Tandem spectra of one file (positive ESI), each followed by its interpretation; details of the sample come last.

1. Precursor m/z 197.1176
58.959/3.3
107.086/15.2 = C8H11+ (loss of C3H6O3)
117.925/3.3
127.916/4.0
133.101/26.9 = C10H13+ (loss of CH2O2 + H2O)
135.117/100.0 = C10H15+ (loss of CH2O3)
143.814/5.1
151.112/6.9 = C10H15O+ (loss of CH2O2)
154.170/3.8
161.096/62.0 = C11H13O+ (loss of 2 H2O)
166.129/3.5
168.095/3.5
179.107/15.5 = C11H15O2+ (loss of H2O)
179.147/3.5
184.100/4.6
197.117/57.5 = C11H17O3+ (precursor)
Call: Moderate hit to Loliolide, CC1(C)CC(O)CC2(C)OC(=O)C=C12; C11H16O3 as [M+H]+. The formula is firmer than the structure. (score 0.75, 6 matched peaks). Eluted at 120 s.

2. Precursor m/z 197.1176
107.086/12.5 = C8H11+ (loss of C3H6O3)
119.086/3.6 = C9H11+ (loss of C2H6O3)
133.101/25.3 = C10H13+ (loss of CH2O2 + H2O)
135.117/100.0 = C10H15+ (loss of CH2O3)
146.992/3.3
151.112/6.4 = C10H15O+ (loss of CH2O2)
161.096/66.5 = C11H13O+ (loss of 2 H2O)
161.117/3.8
179.107/22.3 = C11H15O2+ (loss of H2O)
197.117/49.5 = C11H17O3+ (precursor)
Call: Level 3: C11H16O3 | [M+H]+ | Loliolide or isomer | CC1(C)CC(O)CC2(C)OC(=O)C=C12. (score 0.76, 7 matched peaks). Eluted at 123 s.

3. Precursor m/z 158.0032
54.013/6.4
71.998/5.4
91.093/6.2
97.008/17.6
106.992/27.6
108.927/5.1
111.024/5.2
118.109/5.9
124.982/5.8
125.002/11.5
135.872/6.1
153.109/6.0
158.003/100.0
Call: Not annotated. Eluted at 123 s.

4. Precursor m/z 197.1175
93.070/3.1 = C7H9+
102.030/3.4
107.086/13.6 = C8H11+ (loss of C3H6O3)
121.065/4.9 = C8H9O+ (loss of C3H8O2)
133.101/25.1 = C10H13+ (loss of CH2O2 + H2O)
135.117/100.0 = C10H15+ (loss of CH2O3)
137.096/4.5 = C9H13O+ (loss of C2H4O2)
141.091/3.2
151.112/6.4 = C10H15O+ (loss of CH2O2)
161.096/65.7 = C11H13O+ (loss of 2 H2O)
179.107/19.7 = C11H15O2+ (loss of H2O)
197.117/56.2 = C11H17O3+ (precursor)
Call: Formula C11H16O3, ion [M+H]+. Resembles Loliolide (CC1(C)CC(O)CC2(C)OC(=O)C=C12) but not peak for peak; possibly an isomer. Compound class: Organoheterocyclic compounds > Benzofurans. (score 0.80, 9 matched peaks). Eluted at 126 s.

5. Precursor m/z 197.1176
95.053/3.5
106.121/3.0
107.086/20.1 = C8H11+ (loss of C3H6O3)
109.915/3.2
111.882/3.6
114.900/3.2
119.085/3.3 = C9H11+ (loss of C2H6O3)
121.065/4.6 = C8H9O+ (loss of C3H8O2)
133.101/23.2 = C10H13+ (loss of CH2O2 + H2O)
135.117/100.0 = C10H15+ (loss of CH2O3)
147.858/3.1
150.072/3.4
151.112/8.7 = C10H15O+ (loss of CH2O2)
161.096/62.5 = C11H13O+ (loss of 2 H2O)
179.107/18.3 = C11H15O2+ (loss of H2O)
197.117/54.0 = C11H17O3+ (precursor)
Call: Tentative: Loliolide (C11H16O3, [M+H]+), CC1(C)CC(O)CC2(C)OC(=O)C=C12, or a close isomer. (Organoheterocyclic compounds > Benzofurans). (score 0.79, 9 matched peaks). Eluted at 128 s.

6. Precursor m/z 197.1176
56.962/4.4
107.086/10.7 = C8H11+ (loss of C3H6O3)
109.070/4.9
119.034/4.3
125.855/4.3
133.101/17.4 = C10H13+ (loss of CH2O2 + H2O)
135.117/100.0 = C10H15+ (loss of CH2O3)
151.111/7.6 = C10H15O+ (loss of CH2O2)
153.934/5.3
161.096/62.5 = C11H13O+ (loss of 2 H2O)
161.123/5.3
161.129/5.1
166.074/4.4
172.886/4.4
179.107/21.6 = C11H15O2+ (loss of H2O)
197.117/59.8 = C11H17O3+ (precursor)
Call: [M+H]+ of C11H16O3. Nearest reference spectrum Loliolide, CC1(C)CC(O)CC2(C)OC(=O)C=C12; the fit is partial, so an isomer is as likely. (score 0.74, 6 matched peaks). Eluted at 131 s.

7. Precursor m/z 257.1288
79.885/5.2
87.898/5.9
94.055/5.2
99.135/5.6
133.165/6.0
189.965/7.6
204.831/38.4
204.916/10.4
212.107/29.9 = C14H14NO+ (loss of CH3NO)
214.122/9.0 = C14H16NO+ (loss of HNCO)
214.793/6.0
228.089/34.1 = C13H12N2O2+•
229.097/70.6 = C13H13N2O2+ (loss of C2H4)
229.133/100.0 = C14H17N2O+ (loss of CO)
231.148/5.7
257.128/58.3 = C15H17N2O2+ (precursor)
Call: Ion formula C15H17N2O2+; adduct and structure open. (p = 1.00). Eluted at 191 s.

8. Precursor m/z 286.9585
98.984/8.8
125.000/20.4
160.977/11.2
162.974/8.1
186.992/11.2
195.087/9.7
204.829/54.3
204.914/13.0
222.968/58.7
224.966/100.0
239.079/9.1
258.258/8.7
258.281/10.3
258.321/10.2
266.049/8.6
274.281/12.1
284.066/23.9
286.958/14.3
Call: Not annotated. Eluted at 304 s.

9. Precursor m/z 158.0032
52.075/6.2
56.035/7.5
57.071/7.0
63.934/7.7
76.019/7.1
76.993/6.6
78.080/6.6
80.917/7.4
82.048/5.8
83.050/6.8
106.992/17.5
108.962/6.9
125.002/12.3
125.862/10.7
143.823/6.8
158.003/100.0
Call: Unassigned. Eluted at 566 s.

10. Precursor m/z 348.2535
89.919/6.8
98.970/6.3
116.071/29.3 = C5H10NO2+
133.153/8.9
161.115/7.7
201.789/6.6
204.770/10.2
204.854/42.7
204.939/6.8
215.179/38.3 = C16H23+
233.190/100.0 = C16H25O+
251.743/7.3
258.309/9.3
274.255/8.5
284.066/18.3
302.247/15.3
328.807/8.1
348.253/22.4 = C21H34NO3+ (precursor)
Call: Ion formula C21H34NO3+; adduct and structure open. (p = 0.99). Eluted at 970 s.

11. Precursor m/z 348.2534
116.071/26.2 = C5H10NO2+
144.064/6.2
176.185/6.8
204.850/41.4
204.934/9.4
215.180/29.0 = C16H23+
221.029/6.3
233.190/100.0 = C16H25O+
258.186/7.2 = C17H24NO+ (loss of C4H10O2)
258.240/10.4
258.270/6.5
258.297/8.1
284.066/21.1
302.248/16.0 = C20H32NO+ (loss of CH2O2)
302.357/6.3
330.138/6.4
335.015/6.3
348.253/24.9 = C21H34NO3+ (precursor)
Call: Ion formula C21H34NO3+; adduct and structure open. (p = 0.98). Eluted at 973 s.

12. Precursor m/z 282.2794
117.129/3.7
135.117/8.2 = C10H15+
149.133/12.3 = C11H17+
163.148/7.8
177.164/7.8
184.188/4.4
191.179/6.9
204.769/6.5
204.853/30.1
206.161/4.5
247.242/100.0 = C18H31+ (loss of H2O + NH3)
251.745/5.1
258.168/7.0
258.236/5.3
258.281/4.4
259.110/4.1
274.243/4.2
282.278/10.6 = C18H36NO+ (precursor)
Call: Ion formula C18H36NO+; adduct and structure open. (p = 0.95). Eluted at 1400 s.

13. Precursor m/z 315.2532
121.101/3.5 = C9H13+
139.112/5.6 = C9H15O+
185.117/29.9 = C10H17O3+
203.128/51.0 = C10H19O4+
204.850/5.6
204.858/8.6
259.190/100.0 = C14H27O4+ (loss of C4H8)
284.067/5.7
Call: [M+H]+ of C18H34O4. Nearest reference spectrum Dibutyl sebacate, CCCCOC(=O)CCCCCCCCC(=O)OCCCC; the fit is partial, so an isomer is as likely. Class: Lipids and lipid-like molecules > Fatty Acyls. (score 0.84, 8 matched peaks). Eluted at 1402 s.

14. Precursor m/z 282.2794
95.086/3.4
109.101/4.2 = C8H13+
121.101/4.2 = C9H13+
123.117/3.4
135.117/6.8 = C10H15+
149.132/10.6 = C11H17+
153.128/3.1
163.148/9.7
177.164/9.2
191.179/4.6
204.851/11.7
212.201/3.7
247.242/100.0 = C18H31+ (loss of H2O + NH3)
282.279/13.7 = C18H36NO+ (precursor)
Call: Ion formula C18H36NO+; adduct and structure open. Class: Fatty Acyls. (p = 1.00). Eluted at 1404 s.

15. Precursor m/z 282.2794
121.101/3.4
135.117/6.1 = C10H15+
149.132/13.4 = C11H17+
163.148/10.1
177.164/7.3
184.170/3.1
191.179/5.6
204.856/11.2
247.242/100.0 = C18H31+ (loss of H2O + NH3)
282.279/11.1 = C18H36NO+ (precursor)
Call: Ion formula C18H36NO+; adduct and structure open. Class: Fatty Acyls. (p = 1.00). Eluted at 1407 s.

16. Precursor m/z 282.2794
95.086/3.7
109.101/3.0
121.101/3.5
135.117/6.3 = C10H15+
149.133/11.1 = C11H17+
163.148/11.5
177.164/7.3
191.179/4.8
204.856/10.9
247.242/100.0 = C18H31+ (loss of H2O + NH3)
282.279/12.5 = C18H36NO+ (precursor)
Call: Ion formula C18H36NO+; adduct and structure open. (p = 1.00). Eluted at 1409 s.

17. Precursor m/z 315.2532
139.112/8.4 = C9H15O+
185.117/28.6 = C10H17O3+
203.128/49.6 = C10H19O4+
204.857/15.9
204.942/3.1
259.190/100.0 = C14H27O4+ (loss of C4H8)
284.066/7.8
Call: C18H34O4, [M+H]+: Dibutyl sebacate or an isomer (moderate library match). C(CCCCCCC(=O)OCCCC)CC(=O)OCCCC. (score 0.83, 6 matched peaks). Eluted at 1410 s.

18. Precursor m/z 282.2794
73.963/4.1
135.117/5.2 = C10H15+
146.979/4.8
149.132/6.0 = C11H17+
161.132/4.1
163.148/7.6
177.164/6.3
191.181/5.8
192.846/4.1
204.768/5.2
204.853/28.7
226.930/4.4
247.242/100.0 = C18H31+ (loss of H2O + NH3)
258.205/5.3
258.255/5.3
260.907/4.1
277.150/4.5
282.279/8.1 = C18H36NO+ (precursor)
Call: Ion formula C18H36NO+; adduct and structure open. (p = 0.94). Eluted at 1414 s.

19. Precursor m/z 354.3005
142.159/6.9 = C9H20N+
161.133/8.3 = C12H17+
204.774/5.3
204.850/7.5
204.859/25.2
204.871/4.5
204.943/6.0
245.226/47.0 = C18H29+
249.908/6.5
254.112/4.5
258.225/7.5
258.242/6.0 = C15H32NO2+ (loss of C6H8O)
263.237/47.2 = C18H31O+ (loss of C3H9NO2)
280.263/18.5 = C18H34NO+ (loss of C3H6O2)
284.067/13.0
312.289/61.2 = C19H38NO2+ (loss of C2H2O)
322.274/32.9 = C20H36NO2+ (loss of CH4O)
354.300/100.0 = C21H40NO3+ (precursor)
Call: Ion C21H40NO3+, likely [M+H]+ of C21H39NO3; structure open. (p = 0.91). Eluted at 1538 s.

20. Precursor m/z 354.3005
125.859/2.8
133.101/3.5 = C10H13+
154.122/6.2 = C9H16NO+
161.094/3.4
161.133/4.2 = C12H17+
175.149/5.2 = C13H19+
189.163/3.9 = C14H21+
198.882/2.7
204.859/16.0
204.944/2.8
245.226/33.2 = C18H29+
258.299/3.4
263.237/45.0 = C18H31O+ (loss of C3H9NO2)
280.263/16.1 = C18H34NO+ (loss of C3H6O2)
284.066/7.7
312.289/51.2 = C19H38NO2+ (loss of C2H2O)
322.274/22.4 = C20H36NO2+ (loss of CH4O)
354.300/100.0 = C21H40NO3+ (precursor)
Call: Ion C21H40NO3+, likely [M+H]+ of C21H39NO3; structure open. Class: Fatty Acyls. (p = 0.92). Eluted at 1540 s.

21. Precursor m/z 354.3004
125.866/5.0
143.826/4.5
154.123/6.3 = C9H16NO+
161.132/6.2 = C12H17+
175.148/5.2 = C13H19+
204.767/4.8
204.846/10.9
204.854/19.8
245.226/41.0 = C18H29+
249.913/5.0
263.237/45.0 = C18H31O+ (loss of C3H9NO2)
280.263/19.7 = C18H34NO+ (loss of C3H6O2)
284.067/11.7
312.289/56.0 = C19H38NO2+ (loss of C2H2O)
322.273/30.4 = C20H36NO2+ (loss of CH4O)
328.779/4.5
335.064/5.0
354.300/100.0 = C21H40NO3+ (precursor)
Call: Ion C21H40NO3+, likely [M+H]+ of C21H39NO3; structure open. Class: Fatty Acyls. (p = 0.92). Eluted at 1545 s.

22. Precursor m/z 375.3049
195.117/6.2 = C15H15+
204.857/27.5
204.943/5.5
209.132/8.9 = C16H17+
223.148/18.3 = C17H19+
235.147/5.6
249.163/100.0 = C19H21+
250.171/19.3 = C19H22+•
251.179/69.3 = C19H23+
258.224/8.1
258.309/5.4
263.180/5.7 = C20H23+
277.195/8.7 = C21H25+ (loss of C7H14)
284.067/15.6
291.210/13.9
305.226/11.9 = C23H29+ (loss of C5H10)
364.148/4.9
375.304/40.4 = C28H39+ (precursor)
Call: Ion formula C28H39+; adduct and structure open. (p = 0.98). Eluted at 1706 s.

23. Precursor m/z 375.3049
157.101/5.1 = C12H13+
195.117/7.6 = C15H15+
204.859/22.0
209.132/12.4 = C16H17+
211.148/5.4 = C16H19+
221.132/4.8 = C17H17+
223.148/18.0 = C17H19+
235.148/8.1 = C18H19+
249.163/100.0 = C19H21+
250.171/13.4 = C19H22+•
251.179/74.7 = C19H23+
258.286/4.3
263.179/9.6 = C20H23+
277.195/10.5 = C21H25+ (loss of C7H14)
284.066/10.8
291.210/11.0 = C22H27+ (loss of C6H12)
305.226/9.8 = C23H29+ (loss of C5H10)
375.304/47.0
Call: Ion formula C28H39+; adduct and structure open. (p = 0.98). Eluted at 1708 s.

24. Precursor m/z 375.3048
157.101/8.6 = C12H13+
204.774/5.4
204.853/9.7
204.859/22.0
207.116/5.5
209.132/13.6 = C16H17+
211.148/5.0 = C16H19+
223.148/19.8 = C17H19+
235.148/6.4 = C18H19+
249.163/100.0 = C19H21+
250.171/14.8 = C19H22+•
251.179/65.3 = C19H23+
263.179/4.7 = C20H23+
277.194/9.4 = C21H25+ (loss of C7H14)
284.066/13.3
291.210/8.6 = C22H27+ (loss of C6H12)
305.226/9.8 = C23H29+ (loss of C5H10)
375.304/41.1 = C28H39+ (precursor)
Call: Ion formula C28H39+; adduct and structure open. (p = 0.98). Eluted at 1712 s.

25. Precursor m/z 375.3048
195.118/7.1 = C15H15+
204.855/35.0
204.941/6.6
209.132/20.6 = C16H17+
223.148/19.5 = C17H19+
235.148/6.6 = C18H19+
249.164/100.0 = C19H21+
250.171/16.7 = C19H22+•
251.179/66.4 = C19H23+
258.206/8.5
274.264/6.8
277.194/6.5 = C21H25+ (loss of C7H14)
284.067/17.4
291.210/7.6 = C22H27+ (loss of C6H12)
305.225/9.5
346.341/6.3
373.303/6.4
375.304/42.9 = C28H39+ (precursor)
Call: Ion formula C28H39+; adduct and structure open. (p = 0.98). Eluted at 1715 s.

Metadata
Listed for the study as a whole: microalgae, Cladophora, Ascophyllum nodosum, Saccorhiza polyschides
Acquired on: LTQ Orbitrap
Study design: Comparative untargeted metabolomics of ethyl acetate extracts from seven seaweeds and many microalgal strains from a culture collection, to explore chemical diversity across algal groups. A second analysis compares strains within genera, including four Dunaliella tertiolecta strains from different environments.
Preparation in this study: Cultures with HP-20 resin, cells and resin extracted with ethyl acetate, dissolved in methanol at 1 mg/mL; ACE C18 column, water/acetonitrile with 0.1% formic acid gradient, LTQ Orbitrap, positive ESI, data-dependent MS/MS.
Strain: CCAP 11-78
Extract: ethyl acetate
Material: microalgal culture extract
Dataset: Exploring the Chemical Space of Seaweeds and Microalgae Using Comparative Metabolomics
